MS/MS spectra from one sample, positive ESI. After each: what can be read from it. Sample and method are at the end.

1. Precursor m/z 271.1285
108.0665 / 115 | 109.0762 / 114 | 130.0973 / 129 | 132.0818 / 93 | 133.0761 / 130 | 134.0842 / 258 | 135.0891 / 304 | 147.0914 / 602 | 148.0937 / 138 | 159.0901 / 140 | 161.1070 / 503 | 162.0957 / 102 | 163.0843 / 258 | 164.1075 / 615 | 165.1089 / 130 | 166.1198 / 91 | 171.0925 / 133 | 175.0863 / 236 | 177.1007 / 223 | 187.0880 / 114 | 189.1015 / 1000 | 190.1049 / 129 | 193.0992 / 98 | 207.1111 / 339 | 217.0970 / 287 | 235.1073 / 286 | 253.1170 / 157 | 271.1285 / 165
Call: Likely formula C12H18N2O5 ([M+H]+, ion C12H19N2O5+). Retention time: 50 s.
Peak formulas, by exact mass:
- 271.1285 = C12H19N2O5+ precursor
- 253.1170 = C12H17N2O4+
- 235.1073 = C12H15N2O3+
- 217.0970 = C12H13N2O2+
- 207.1111 = C11H15N2O2+
- 189.1015 = C11H13N2O+
- 177.1007 = C10H13N2O+
- 175.0863 = C10H11N2O+
- 161.1070 = C10H13N2+
- 147.0914 = C9H11N2+
- 134.0842 = C8H10N2+•
- 133.0761 = C8H9N2+
- 109.0762 = C6H9N2+

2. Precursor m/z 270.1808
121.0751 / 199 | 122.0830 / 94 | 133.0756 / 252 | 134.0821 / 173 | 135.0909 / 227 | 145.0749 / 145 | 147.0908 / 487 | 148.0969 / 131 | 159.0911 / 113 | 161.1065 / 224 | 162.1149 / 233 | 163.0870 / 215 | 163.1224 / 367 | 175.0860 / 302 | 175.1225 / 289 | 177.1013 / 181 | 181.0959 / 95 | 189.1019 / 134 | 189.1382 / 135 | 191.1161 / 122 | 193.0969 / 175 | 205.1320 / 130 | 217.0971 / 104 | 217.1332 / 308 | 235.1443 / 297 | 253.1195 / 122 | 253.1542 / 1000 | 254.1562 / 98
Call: Best ion formula, uncertain: C13H24N3O3+. Retention time: 26 s.
Peak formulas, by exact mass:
- 253.1542 = C13H21N2O3+
- 235.1443 = C13H19N2O2+
- 217.1332 = C13H17N2O+
- 205.1320 = C12H17N2O+
- 193.0969 = C10H13N2O2+
- 191.1161 = C11H15N2O+
- 189.1382 = C12H17N2+
- 189.1019 = C11H13N2O+
- 181.0959 = C9H13N2O2+
- 177.1013 = C10H13N2O+
- 175.1225 = C11H15N2+
- 175.0860 = C10H11N2O+
- 163.1224 = C10H15N2+
- 162.1149 = C10H14N2+•
- 161.1065 = C10H13N2+
- 159.0911 = C10H11N2+
- 147.0908 = C9H11N2+
- 145.0749 = C9H9N2+
- 135.0909 = C8H11N2+
- 133.0756 = C8H9N2+
- 121.0751 = C7H9N2+

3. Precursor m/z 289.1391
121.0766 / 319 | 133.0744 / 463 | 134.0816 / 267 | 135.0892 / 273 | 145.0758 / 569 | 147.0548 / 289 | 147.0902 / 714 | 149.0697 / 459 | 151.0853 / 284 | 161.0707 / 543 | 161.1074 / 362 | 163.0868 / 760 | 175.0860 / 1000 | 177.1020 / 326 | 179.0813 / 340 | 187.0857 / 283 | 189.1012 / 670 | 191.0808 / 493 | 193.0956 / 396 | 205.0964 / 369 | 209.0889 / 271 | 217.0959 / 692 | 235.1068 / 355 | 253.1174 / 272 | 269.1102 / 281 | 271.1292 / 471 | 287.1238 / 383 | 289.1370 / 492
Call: Ion formula C12H21N2O6+; adduct and structure open. Class: Diazines. Retention time: 21 s.
Peak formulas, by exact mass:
- 289.1370 = C12H21N2O6+ precursor
- 271.1292 = C12H19N2O5+
- 253.1174 = C12H17N2O4+
- 235.1068 = C12H15N2O3+
- 217.0959 = C12H13N2O2+
- 205.0964 = C11H13N2O2+
- 193.0956 = C10H13N2O2+
- 191.0808 = C10H11N2O2+
- 189.1012 = C11H13N2O+
- 187.0857 = C11H11N2O+
- 179.0813 = C9H11N2O2+
- 177.1020 = C10H13N2O+
- 175.0860 = C10H11N2O+
- 163.0868 = C9H11N2O+
- 161.1074 = C10H13N2+
- 161.0707 = C9H9N2O+
- 151.0853 = C8H11N2O+
- 149.0697 = C8H9N2O+
- 147.0902 = C9H11N2+
- 147.0548 = C8H7N2O+
- 145.0758 = C9H9N2+
- 134.0816 = C5H12NO3+

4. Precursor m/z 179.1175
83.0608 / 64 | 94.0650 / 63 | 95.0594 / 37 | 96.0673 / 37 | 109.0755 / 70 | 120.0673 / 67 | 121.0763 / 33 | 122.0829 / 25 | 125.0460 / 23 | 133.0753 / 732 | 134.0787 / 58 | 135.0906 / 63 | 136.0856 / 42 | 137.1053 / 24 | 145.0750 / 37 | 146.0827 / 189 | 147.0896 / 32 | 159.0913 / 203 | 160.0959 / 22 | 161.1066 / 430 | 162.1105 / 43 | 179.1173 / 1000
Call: Ion formula C10H15N2O+; adduct and structure open. Retention time: 27 s.
Peak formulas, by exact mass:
- 179.1173 = C10H15N2O+ precursor
- 161.1066 = C10H13N2+
- 146.0827 = C9H10N2+•
- 145.0750 = C9H9N2+
- 135.0906 = C8H11N2+
- 133.0753 = C8H9N2+
- 121.0763 = C7H9N2+
- 109.0755 = C6H9N2+
- 95.0594 = C5H7N2+
- 94.0650 = C6H8N+
- 83.0608 = C4H7N2+

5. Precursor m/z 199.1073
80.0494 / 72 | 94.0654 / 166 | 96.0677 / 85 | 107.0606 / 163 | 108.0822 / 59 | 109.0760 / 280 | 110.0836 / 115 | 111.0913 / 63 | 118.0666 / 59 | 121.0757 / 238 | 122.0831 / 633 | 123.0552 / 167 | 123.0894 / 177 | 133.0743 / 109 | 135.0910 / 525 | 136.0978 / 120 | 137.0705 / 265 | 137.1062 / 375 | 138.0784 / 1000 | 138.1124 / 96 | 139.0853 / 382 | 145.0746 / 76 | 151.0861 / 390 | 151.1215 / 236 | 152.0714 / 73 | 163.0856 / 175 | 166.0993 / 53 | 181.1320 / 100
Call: Likely formula C9H14N2O3 ([M+H]+, ion C9H15N2O3+). Retention time: 26 s.
Peak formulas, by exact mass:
- 163.0856 = C9H11N2O+
- 151.0861 = C8H11N2O+
- 145.0746 = C9H9N2+
- 139.0853 = C7H11N2O+
- 138.0784 = C7H10N2O+•
- 137.1062 = C8H13N2+
- 137.0705 = C7H9N2O+
- 135.0910 = C8H11N2+
- 123.0552 = C6H7N2O+
- 122.0831 = C7H10N2+•
- 121.0757 = C7H9N2+
- 111.0913 = C6H11N2+
- 109.0760 = C6H9N2+
- 107.0606 = C6H7N2+
- 94.0654 = C6H8N+
- 80.0494 = C5H6N+

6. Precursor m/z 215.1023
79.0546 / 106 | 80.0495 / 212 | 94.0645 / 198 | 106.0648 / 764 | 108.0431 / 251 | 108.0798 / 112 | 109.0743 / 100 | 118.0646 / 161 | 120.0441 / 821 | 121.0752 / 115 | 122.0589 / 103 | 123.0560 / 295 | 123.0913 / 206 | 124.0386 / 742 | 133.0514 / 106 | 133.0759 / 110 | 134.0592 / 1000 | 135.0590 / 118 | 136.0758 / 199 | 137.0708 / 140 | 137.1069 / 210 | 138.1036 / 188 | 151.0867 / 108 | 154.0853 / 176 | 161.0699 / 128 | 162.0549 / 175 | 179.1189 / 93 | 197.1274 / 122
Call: Likely formula C9H14N2O4 ([M+H]+, ion C9H15N2O4+). Retention time: 19 s.
Peak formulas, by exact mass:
- 162.0549 = C9H8NO2+
- 161.0699 = C9H9N2O+
- 154.0853 = C8H12NO2+
- 151.0867 = C8H11N2O+
- 137.1069 = C8H13N2+
- 137.0708 = C7H9N2O+
- 136.0758 = C8H10NO+
- 134.0592 = C8H8NO+
- 133.0759 = C8H9N2+
- 133.0514 = C8H7NO+•
- 124.0386 = C6H6NO2+
- 123.0913 = C7H11N2+
- 122.0589 = C7H8NO+
- 121.0752 = C7H9N2+
- 120.0441 = C7H6NO+
- 118.0646 = C8H8N+
- 108.0798 = C7H10N+
- 108.0431 = C6H6NO+
- 106.0648 = C7H8N+
- 94.0645 = C6H8N+
- 80.0495 = C5H6N+
- 79.0546 = C6H7+

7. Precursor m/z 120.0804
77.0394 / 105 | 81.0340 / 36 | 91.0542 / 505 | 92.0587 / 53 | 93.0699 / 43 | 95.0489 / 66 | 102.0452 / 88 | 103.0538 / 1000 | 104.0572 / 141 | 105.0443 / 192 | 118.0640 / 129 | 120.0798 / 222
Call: Ion formula C8H10N+; adduct and structure open. Retention time: 30 s.
Peak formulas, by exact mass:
- 120.0798 = C8H10N+ precursor
- 103.0538 = C8H7+
- 93.0699 = C7H9+
- 91.0542 = C7H7+

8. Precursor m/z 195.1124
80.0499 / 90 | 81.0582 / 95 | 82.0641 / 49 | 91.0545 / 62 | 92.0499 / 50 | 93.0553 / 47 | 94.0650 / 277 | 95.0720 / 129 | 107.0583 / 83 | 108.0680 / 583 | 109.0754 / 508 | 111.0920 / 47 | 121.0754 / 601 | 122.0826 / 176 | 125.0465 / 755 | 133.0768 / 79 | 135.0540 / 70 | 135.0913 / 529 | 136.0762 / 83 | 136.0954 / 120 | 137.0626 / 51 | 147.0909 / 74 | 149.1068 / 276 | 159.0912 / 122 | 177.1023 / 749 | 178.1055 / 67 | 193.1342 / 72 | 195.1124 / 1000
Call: Likely formula C10H14N2O2 ([M+H]+, ion C10H15N2O2+). Retention time: 38 s.
Peak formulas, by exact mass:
- 195.1124 = C10H15N2O2+ precursor
- 177.1023 = C10H13N2O+
- 159.0912 = C10H11N2+
- 149.1068 = C9H13N2+
- 147.0909 = C9H11N2+
- 136.0762 = C8H10NO+
- 135.0913 = C8H11N2+
- 135.0540 = C7H7N2O+
- 125.0465 = C6H7NO2+•
- 122.0826 = C7H10N2+•
- 121.0754 = C7H9N2+
- 111.0920 = C6H11N2+
- 109.0754 = C6H9N2+
- 108.0680 = C6H8N2+•
- 94.0650 = C6H8N+
- 92.0499 = C6H6N+
- 91.0545 = C7H7+
- 82.0641 = C5H8N+
- 80.0499 = C5H6N+

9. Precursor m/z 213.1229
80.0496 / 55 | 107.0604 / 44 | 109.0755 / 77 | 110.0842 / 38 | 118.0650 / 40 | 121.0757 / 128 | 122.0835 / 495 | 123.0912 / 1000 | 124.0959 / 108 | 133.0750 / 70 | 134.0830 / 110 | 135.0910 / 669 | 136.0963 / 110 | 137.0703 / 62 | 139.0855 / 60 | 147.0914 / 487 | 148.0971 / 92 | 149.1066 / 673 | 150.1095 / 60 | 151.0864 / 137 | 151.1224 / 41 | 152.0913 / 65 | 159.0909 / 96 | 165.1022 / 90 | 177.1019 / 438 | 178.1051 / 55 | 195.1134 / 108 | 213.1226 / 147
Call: Likely formula C10H16N2O3 ([M+H]+, ion C10H17N2O3+). Class: Diazines. Retention time: 43 s.
Peak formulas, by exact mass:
- 213.1226 = C10H17N2O3+ precursor
- 177.1019 = C10H13N2O+
- 165.1022 = C9H13N2O+
- 159.0909 = C10H11N2+
- 151.1224 = C9H15N2+
- 151.0864 = C8H11N2O+
- 149.1066 = C9H13N2+
- 147.0914 = C9H11N2+
- 139.0855 = C7H11N2O+
- 137.0703 = C7H9N2O+
- 135.0910 = C8H11N2+
- 134.0830 = C8H10N2+•
- 133.0750 = C8H9N2+
- 123.0912 = C7H11N2+
- 122.0835 = C7H10N2+•
- 121.0757 = C7H9N2+
- 109.0755 = C6H9N2+
- 107.0604 = C6H7N2+
- 80.0496 = C5H6N+
Ranked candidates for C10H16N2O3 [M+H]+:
- 13% 4-(5,6-dimethylpyrazin-2-yl)butane-1,2,3-triol, Cc1ncc(CC(O)C(O)CO)nc1C
- 6% Cc1cnc(C)c(CC(O)C(O)CO)n1 (in silico)
- 3% Cc1cnc(CC(O)C(O)CO)c(C)n1 (in silico)
- 78% something else

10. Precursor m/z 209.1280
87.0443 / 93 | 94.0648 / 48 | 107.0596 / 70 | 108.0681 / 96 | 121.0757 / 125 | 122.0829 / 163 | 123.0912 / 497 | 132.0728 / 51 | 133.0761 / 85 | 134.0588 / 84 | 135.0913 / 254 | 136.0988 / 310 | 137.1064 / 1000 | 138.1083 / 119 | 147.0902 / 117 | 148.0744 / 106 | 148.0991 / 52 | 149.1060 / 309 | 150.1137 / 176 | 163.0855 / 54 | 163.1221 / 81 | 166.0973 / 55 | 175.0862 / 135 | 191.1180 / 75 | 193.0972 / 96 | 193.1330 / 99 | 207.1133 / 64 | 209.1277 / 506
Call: Ion formula C11H17N2O2+; adduct and structure open. Retention time: 24 s.
Peak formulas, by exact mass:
- 209.1277 = C11H17N2O2+ precursor
- 193.0972 = C10H13N2O2+
- 191.1180 = C11H15N2O+
- 175.0862 = C10H11N2O+
- 163.1221 = C10H15N2+
- 163.0855 = C9H11N2O+
- 150.1137 = C9H14N2+•
- 149.1060 = C9H13N2+
- 148.0744 = C9H10NO+
- 147.0902 = C9H11N2+
- 137.1064 = C8H13N2+
- 136.0988 = C8H12N2+•
- 135.0913 = C8H11N2+
- 134.0588 = C8H8NO+
- 133.0761 = C8H9N2+
- 123.0912 = C7H11N2+
- 122.0829 = C7H10N2+•
- 121.0757 = C7H9N2+
- 107.0596 = C6H7N2+
- 94.0648 = C6H8N+
- 87.0443 = C4H7O2+

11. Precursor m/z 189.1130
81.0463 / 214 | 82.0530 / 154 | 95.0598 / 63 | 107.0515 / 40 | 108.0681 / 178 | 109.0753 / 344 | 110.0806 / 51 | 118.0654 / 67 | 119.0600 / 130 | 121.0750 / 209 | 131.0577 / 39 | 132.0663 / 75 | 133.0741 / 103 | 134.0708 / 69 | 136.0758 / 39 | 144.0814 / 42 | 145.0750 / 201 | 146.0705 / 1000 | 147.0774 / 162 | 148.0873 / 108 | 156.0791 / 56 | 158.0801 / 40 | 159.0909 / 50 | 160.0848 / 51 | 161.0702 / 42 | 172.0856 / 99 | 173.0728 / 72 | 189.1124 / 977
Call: Likely formula C10H12N4 ([M+H]+, ion C10H13N4+). Retention time: 34 s.
Peak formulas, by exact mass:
- 189.1124 = C10H13N4+ precursor
- 172.0856 = C10H10N3+
- 148.0873 = C8H10N3+
- 146.0705 = C8H8N3+
- 145.0750 = C9H9N2+
- 134.0708 = C7H8N3+
- 121.0750 = C7H9N2+
- 119.0600 = C7H7N2+
- 118.0654 = C8H8N+
- 109.0753 = C6H9N2+
- 108.0681 = C6H8N2+•
- 95.0598 = C5H7N2+

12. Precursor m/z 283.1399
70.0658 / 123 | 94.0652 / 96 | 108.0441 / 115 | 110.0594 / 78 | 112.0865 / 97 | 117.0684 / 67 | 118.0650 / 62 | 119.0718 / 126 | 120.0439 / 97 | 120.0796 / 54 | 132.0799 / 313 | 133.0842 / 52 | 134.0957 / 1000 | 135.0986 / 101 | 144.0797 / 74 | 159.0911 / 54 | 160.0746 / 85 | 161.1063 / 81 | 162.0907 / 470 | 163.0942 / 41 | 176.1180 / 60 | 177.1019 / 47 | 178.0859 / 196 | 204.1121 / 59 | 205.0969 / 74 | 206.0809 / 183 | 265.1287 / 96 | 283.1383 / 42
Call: Likely formula C12H18N4O4 ([M+H]+, ion C12H19N4O4+). Retention time: 25 s.
Peak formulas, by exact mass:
- 283.1383 = C12H19N4O4+ precursor
- 265.1287 = C12H17N4O3+
- 206.0809 = C11H12NO3+
- 205.0969 = C11H13N2O2+
- 204.1121 = C11H14N3O+
- 178.0859 = C10H12NO2+
- 177.1019 = C10H13N2O+
- 176.1180 = C10H14N3+
- 162.0907 = C10H12NO+
- 161.1063 = C10H13N2+
- 160.0746 = C10H10NO+
- 159.0911 = C10H11N2+
- 144.0797 = C10H10N+
- 134.0957 = C9H12N+
- 132.0799 = C9H10N+
- 120.0796 = C8H10N+
- 120.0439 = C7H6NO+
- 119.0718 = C8H9N+•
- 118.0650 = C8H8N+
- 112.0865 = C5H10N3+
- 110.0594 = C6H8NO+
- 108.0441 = C6H6NO+
- 94.0652 = C6H8N+
- 70.0658 = C4H8N+

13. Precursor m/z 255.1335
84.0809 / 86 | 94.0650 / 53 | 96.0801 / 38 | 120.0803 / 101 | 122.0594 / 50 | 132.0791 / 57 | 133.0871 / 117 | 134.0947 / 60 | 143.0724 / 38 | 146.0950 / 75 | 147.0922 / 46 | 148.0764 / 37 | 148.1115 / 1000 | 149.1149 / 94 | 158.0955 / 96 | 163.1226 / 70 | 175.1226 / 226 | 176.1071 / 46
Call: Likely formula C12H18N2O4 ([M+H]+, ion C12H19N2O4+). Retention time: 45 s.
Peak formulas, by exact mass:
- 176.1071 = C11H14NO+
- 175.1226 = C11H15N2+
- 163.1226 = C10H15N2+
- 158.0955 = C11H12N+
- 148.1115 = C10H14N+
- 146.0950 = C10H12N+
- 122.0594 = C7H8NO+
- 120.0803 = C8H10N+
- 94.0650 = C6H8N+
- 84.0809 = C5H10N+
Ranked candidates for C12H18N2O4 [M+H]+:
- 30% pyrraline, NC(CCCCn1c(C=O)ccc1CO)C(=O)O
- 70% something else

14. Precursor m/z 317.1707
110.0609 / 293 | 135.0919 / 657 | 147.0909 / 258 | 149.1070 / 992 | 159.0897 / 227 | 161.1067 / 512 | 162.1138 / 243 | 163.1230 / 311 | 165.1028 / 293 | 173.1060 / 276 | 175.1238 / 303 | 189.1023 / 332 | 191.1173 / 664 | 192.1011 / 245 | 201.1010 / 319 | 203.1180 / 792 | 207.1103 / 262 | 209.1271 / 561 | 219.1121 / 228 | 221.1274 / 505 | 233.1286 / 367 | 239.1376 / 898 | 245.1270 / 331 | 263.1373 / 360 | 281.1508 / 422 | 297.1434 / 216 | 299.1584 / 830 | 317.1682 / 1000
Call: Likely formula C14H24N2O6 ([M+H]+, ion C14H25N2O6+). Retention time: 33 s.
Peak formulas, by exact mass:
- 317.1682 = C14H25N2O6+ precursor
- 299.1584 = C14H23N2O5+
- 263.1373 = C14H19N2O3+
- 245.1270 = C14H17N2O2+
- 239.1376 = C12H19N2O3+
- 233.1286 = C13H17N2O2+
- 221.1274 = C12H17N2O2+
- 219.1121 = C12H15N2O2+
- 209.1271 = C11H17N2O2+
- 203.1180 = C12H15N2O+
- 201.1010 = C12H13N2O+
- 192.1011 = C11H14NO2+
- 191.1173 = C11H15N2O+
- 189.1023 = C11H13N2O+
- 173.1060 = C11H13N2+
- 163.1230 = C10H15N2+
- 162.1138 = C10H14N2+•
- 161.1067 = C10H13N2+
- 149.1070 = C9H13N2+
- 147.0909 = C9H11N2+
- 135.0919 = C8H11N2+
Ranked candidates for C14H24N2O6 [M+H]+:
- 18% CC(c1cnc(C(C)C(O)C(O)CO)cn1)C(O)C(O)CO
- 82% something else

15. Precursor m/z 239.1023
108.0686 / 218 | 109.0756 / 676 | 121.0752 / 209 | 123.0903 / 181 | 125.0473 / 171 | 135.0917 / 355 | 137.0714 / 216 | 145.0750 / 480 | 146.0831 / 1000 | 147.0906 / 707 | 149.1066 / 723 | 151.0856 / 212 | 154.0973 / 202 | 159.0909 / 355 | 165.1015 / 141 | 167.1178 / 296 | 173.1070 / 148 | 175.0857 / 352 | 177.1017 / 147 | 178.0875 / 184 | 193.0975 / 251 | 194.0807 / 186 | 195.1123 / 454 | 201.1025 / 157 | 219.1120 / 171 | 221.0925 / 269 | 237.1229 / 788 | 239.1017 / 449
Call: Ion formula C11H15N2O4+; adduct and structure open. Retention time: 24 s.
Peak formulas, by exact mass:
- 239.1017 = C11H15N2O4+ precursor
- 221.0925 = C11H13N2O3+
- 195.1123 = C10H15N2O2+
- 194.0807 = C10H12NO3+
- 177.1017 = C10H13N2O+
- 175.0857 = C10H11N2O+
- 167.1178 = C9H15N2O+
- 165.1015 = C9H13N2O+
- 159.0909 = C10H11N2+
- 151.0856 = C8H11N2O+
- 149.1066 = C9H13N2+
- 147.0906 = C9H11N2+
- 146.0831 = C9H10N2+•
- 145.0750 = C9H9N2+
- 137.0714 = C7H9N2O+
- 135.0917 = C8H11N2+
- 125.0473 = C6H7NO2+•
- 123.0903 = C7H11N2+
- 121.0752 = C7H9N2+
- 109.0756 = C6H9N2+
- 108.0686 = C6H8N2+•

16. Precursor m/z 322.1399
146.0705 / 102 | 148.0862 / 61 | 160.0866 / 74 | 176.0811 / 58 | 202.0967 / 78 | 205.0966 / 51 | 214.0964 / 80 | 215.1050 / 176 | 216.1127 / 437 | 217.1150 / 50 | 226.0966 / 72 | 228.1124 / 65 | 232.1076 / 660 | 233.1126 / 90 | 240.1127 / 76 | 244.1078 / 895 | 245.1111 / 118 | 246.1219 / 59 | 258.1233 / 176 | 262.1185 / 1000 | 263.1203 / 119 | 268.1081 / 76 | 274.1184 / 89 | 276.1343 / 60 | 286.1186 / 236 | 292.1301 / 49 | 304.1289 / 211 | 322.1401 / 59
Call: Likely formula C15H19N3O5 ([M+H]+, ion C15H20N3O5+). Retention time: 37 s.
Peak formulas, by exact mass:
- 322.1401 = C15H20N3O5+ precursor
- 304.1289 = C15H18N3O4+
- 286.1186 = C15H16N3O3+
- 276.1343 = C14H18N3O3+
- 274.1184 = C14H16N3O3+
- 268.1081 = C15H14N3O2+
- 262.1185 = C13H16N3O3+
- 258.1233 = C14H16N3O2+
- 246.1219 = C13H16N3O2+
- 244.1078 = C13H14N3O2+
- 240.1127 = C14H14N3O+
- 232.1076 = C12H14N3O2+
- 228.1124 = C13H14N3O+
- 226.0966 = C13H12N3O+
- 216.1127 = C12H14N3O+
- 215.1050 = C14H15O2+
- 214.0964 = C12H12N3O+
- 205.0966 = C11H13N2O2+
- 202.0967 = C11H12N3O+
- 176.0811 = C9H10N3O+
- 160.0866 = C9H10N3+
- 148.0862 = C8H10N3+
- 146.0705 = C8H8N3+

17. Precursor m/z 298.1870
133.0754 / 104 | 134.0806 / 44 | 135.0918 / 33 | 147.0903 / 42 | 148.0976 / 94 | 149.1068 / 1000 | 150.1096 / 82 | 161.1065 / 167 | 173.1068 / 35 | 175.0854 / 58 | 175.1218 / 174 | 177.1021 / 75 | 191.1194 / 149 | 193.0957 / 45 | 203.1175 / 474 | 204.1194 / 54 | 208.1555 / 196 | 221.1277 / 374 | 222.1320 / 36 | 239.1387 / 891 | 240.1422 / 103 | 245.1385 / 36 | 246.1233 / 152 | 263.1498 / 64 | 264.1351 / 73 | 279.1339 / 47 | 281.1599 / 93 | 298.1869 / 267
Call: Best ion formula, uncertain: C13H24N5O3+. Retention time: 28 s.
Peak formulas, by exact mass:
- 298.1869 = C13H24N5O3+ precursor
- 281.1599 = C13H21N4O3+
- 263.1498 = C13H19N4O2+
- 239.1387 = C12H19N2O3+
- 221.1277 = C12H17N2O2+
- 208.1555 = C10H18N5+
- 203.1175 = C12H15N2O+
- 193.0957 = C10H13N2O2+
- 177.1021 = C10H13N2O+
- 175.1218 = C11H15N2+
- 175.0854 = C10H11N2O+
- 161.1065 = C10H13N2+
- 149.1068 = C9H13N2+
- 147.0903 = C9H11N2+
- 133.0754 = C8H9N2+

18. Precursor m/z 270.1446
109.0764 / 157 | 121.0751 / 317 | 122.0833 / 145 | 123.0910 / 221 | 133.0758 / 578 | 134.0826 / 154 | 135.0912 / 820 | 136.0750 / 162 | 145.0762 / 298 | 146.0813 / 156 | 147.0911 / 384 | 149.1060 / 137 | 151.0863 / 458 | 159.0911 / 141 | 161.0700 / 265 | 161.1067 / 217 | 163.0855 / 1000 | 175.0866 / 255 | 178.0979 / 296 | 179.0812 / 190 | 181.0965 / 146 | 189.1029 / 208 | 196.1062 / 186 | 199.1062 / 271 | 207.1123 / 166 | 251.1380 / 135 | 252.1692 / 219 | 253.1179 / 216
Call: Likely formula C12H19N3O4 ([M+H]+, ion C12H20N3O4+). Retention time: 32 s.
Peak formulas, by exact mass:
- 253.1179 = C12H17N2O4+
- 207.1123 = C11H15N2O2+
- 199.1062 = C9H15N2O3+
- 196.1062 = C9H14N3O2+
- 181.0965 = C9H13N2O2+
- 179.0812 = C9H11N2O2+
- 178.0979 = C11H14O2+•
- 175.0866 = C10H11N2O+
- 163.0855 = C9H11N2O+
- 161.1067 = C10H13N2+
- 161.0700 = C9H9N2O+
- 159.0911 = C10H11N2+
- 151.0863 = C8H11N2O+
- 149.1060 = C9H13N2+
- 147.0911 = C9H11N2+
- 146.0813 = C6H12NO3+
- 145.0762 = C9H9N2+
- 136.0750 = C8H10NO+
- 135.0912 = C8H11N2+
- 134.0826 = C8H10N2+•
- 133.0758 = C8H9N2+
- 123.0910 = C7H11N2+
- 122.0833 = C7H10N2+•
- 121.0751 = C7H9N2+
- 109.0764 = C6H9N2+

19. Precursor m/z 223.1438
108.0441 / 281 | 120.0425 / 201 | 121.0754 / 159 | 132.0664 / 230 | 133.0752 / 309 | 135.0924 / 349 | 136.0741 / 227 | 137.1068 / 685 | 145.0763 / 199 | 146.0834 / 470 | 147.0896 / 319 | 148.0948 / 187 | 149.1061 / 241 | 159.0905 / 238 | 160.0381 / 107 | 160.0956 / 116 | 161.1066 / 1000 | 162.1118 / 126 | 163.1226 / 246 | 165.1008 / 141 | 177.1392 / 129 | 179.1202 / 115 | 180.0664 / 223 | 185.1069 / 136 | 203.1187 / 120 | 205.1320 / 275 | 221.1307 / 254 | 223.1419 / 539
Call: Ion formula C12H19N2O2+; adduct and structure open. May be an in-source fragment. Retention time: 39 s.
Peak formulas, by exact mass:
- 223.1419 = C12H19N2O2+ precursor
- 205.1320 = C12H17N2O+
- 165.1008 = C9H13N2O+
- 163.1226 = C10H15N2+
- 161.1066 = C10H13N2+
- 159.0905 = C10H11N2+
- 149.1061 = C9H13N2+
- 146.0834 = C9H10N2+•
- 145.0763 = C9H9N2+
- 137.1068 = C8H13N2+
- 133.0752 = C8H9N2+
- 121.0754 = C7H9N2+
- 108.0441 = C6H6NO+

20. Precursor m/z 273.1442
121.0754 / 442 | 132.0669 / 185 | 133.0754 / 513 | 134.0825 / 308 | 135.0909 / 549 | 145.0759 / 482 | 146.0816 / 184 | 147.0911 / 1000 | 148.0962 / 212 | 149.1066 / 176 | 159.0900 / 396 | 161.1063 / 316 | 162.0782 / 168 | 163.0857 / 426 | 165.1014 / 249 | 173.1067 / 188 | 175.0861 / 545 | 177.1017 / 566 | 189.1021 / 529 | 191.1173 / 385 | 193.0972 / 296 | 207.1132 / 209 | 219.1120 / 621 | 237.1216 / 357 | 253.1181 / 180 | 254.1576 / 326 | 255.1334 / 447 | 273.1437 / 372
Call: Likely formula C12H20N2O5 ([M+H]+, ion C12H21N2O5+). Retention time: 25 s.
Peak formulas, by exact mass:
- 273.1437 = C12H21N2O5+ precursor
- 255.1334 = C12H19N2O4+
- 237.1216 = C12H17N2O3+
- 219.1120 = C12H15N2O2+
- 207.1132 = C11H15N2O2+
- 193.0972 = C10H13N2O2+
- 191.1173 = C11H15N2O+
- 189.1021 = C11H13N2O+
- 177.1017 = C10H13N2O+
- 175.0861 = C10H11N2O+
- 173.1067 = C11H13N2+
- 165.1014 = C9H13N2O+
- 163.0857 = C9H11N2O+
- 162.0782 = C9H10N2O+•
- 161.1063 = C10H13N2+
- 149.1066 = C9H13N2+
- 147.0911 = C9H11N2+
- 145.0759 = C9H9N2+
- 135.0909 = C8H11N2+
- 134.0825 = C8H10N2+•
- 133.0754 = C8H9N2+
- 132.0669 = C8H8N2+•
- 121.0754 = C7H9N2+
Ranked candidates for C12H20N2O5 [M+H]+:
- 18% 4-[5-(3,4-dihydroxybutyl)pyrazin-2-yl]butane-1,2,3-triol, OCC(O)CCc1cnc(CC(O)C(O)CO)cn1
- 82% something else

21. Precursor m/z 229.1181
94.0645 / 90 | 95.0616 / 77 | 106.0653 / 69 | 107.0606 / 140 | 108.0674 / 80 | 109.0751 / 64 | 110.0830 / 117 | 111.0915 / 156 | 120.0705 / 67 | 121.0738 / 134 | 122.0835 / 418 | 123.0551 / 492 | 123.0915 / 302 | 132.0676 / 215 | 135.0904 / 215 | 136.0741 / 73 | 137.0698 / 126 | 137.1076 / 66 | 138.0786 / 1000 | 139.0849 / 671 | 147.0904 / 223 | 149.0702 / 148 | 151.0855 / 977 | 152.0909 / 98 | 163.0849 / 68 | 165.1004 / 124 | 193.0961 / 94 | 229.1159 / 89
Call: Likely formula C10H16N2O4 ([M+H]+, ion C10H17N2O4+). Retention time: 35 s.
Peak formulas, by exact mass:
- 229.1159 = C10H17N2O4+ precursor
- 193.0961 = C10H13N2O2+
- 151.0855 = C8H11N2O+
- 149.0702 = C8H9N2O+
- 147.0904 = C9H11N2+
- 138.0786 = C7H10N2O+•
- 137.1076 = C8H13N2+
- 137.0698 = C7H9N2O+
- 135.0904 = C8H11N2+
- 132.0676 = C8H8N2+•
- 123.0915 = C7H11N2+
- 123.0551 = C6H7N2O+
- 122.0835 = C7H10N2+•
- 111.0915 = C6H11N2+
- 109.0751 = C6H9N2+
- 107.0606 = C6H7N2+
- 106.0653 = C7H8N+
- 94.0645 = C6H8N+
Ranked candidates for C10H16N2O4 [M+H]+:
- 18% 1-(5-ethylpyrazin-2-yl)butane-1,2,3,4-tetrol, CCc1cnc(C(O)C(O)C(O)CO)cn1
- 14% 1-(6-ethylpyrazin-2-yl)butane-1,2,3,4-tetrol, CCc1cncc(C(O)C(O)C(O)CO)n1
- 4% 1-(5,6-dimethylpyrazin-2-yl)butane-1,2,3,4-tetrol, Cc1ncc(C(O)C(O)C(O)CO)nc1C
- 64% something else

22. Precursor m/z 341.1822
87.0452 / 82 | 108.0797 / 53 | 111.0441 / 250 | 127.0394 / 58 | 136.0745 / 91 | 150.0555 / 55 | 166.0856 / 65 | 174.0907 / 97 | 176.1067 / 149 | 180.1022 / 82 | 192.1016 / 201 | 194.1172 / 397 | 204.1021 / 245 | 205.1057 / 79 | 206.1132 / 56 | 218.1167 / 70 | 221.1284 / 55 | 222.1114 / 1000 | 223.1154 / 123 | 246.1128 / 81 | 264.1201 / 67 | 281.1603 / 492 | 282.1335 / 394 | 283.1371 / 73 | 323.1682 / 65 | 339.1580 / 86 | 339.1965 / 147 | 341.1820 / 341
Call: Level 4: C15H24N4O5 | [M+H]+. Retention time: 39 s.
Peak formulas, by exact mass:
- 341.1820 = C15H25N4O5+ precursor
- 282.1335 = C14H20NO5+
- 281.1603 = C13H21N4O3+
- 246.1128 = C14H16NO3+
- 222.1114 = C12H16NO3+
- 221.1284 = C12H17N2O2+
- 218.1167 = C13H16NO2+
- 206.1132 = C7H16N3O4+
- 204.1021 = C12H14NO2+
- 194.1172 = C11H16NO2+
- 192.1016 = C11H14NO2+
- 180.1022 = C10H14NO2+
- 176.1067 = C11H14NO+
- 174.0907 = C11H12NO+
- 166.0856 = C9H12NO2+
- 136.0745 = C8H10NO+
- 127.0394 = C6H7O3+
- 111.0441 = C6H7O2+
- 108.0797 = C7H10N+

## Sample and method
Sample origin: Solanum tuberosum
Instrument: maXis
Study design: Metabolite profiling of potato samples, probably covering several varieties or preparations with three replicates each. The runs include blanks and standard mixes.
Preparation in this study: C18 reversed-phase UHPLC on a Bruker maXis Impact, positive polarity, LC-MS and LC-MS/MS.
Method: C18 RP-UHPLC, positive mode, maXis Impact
Title: Food potato 2018
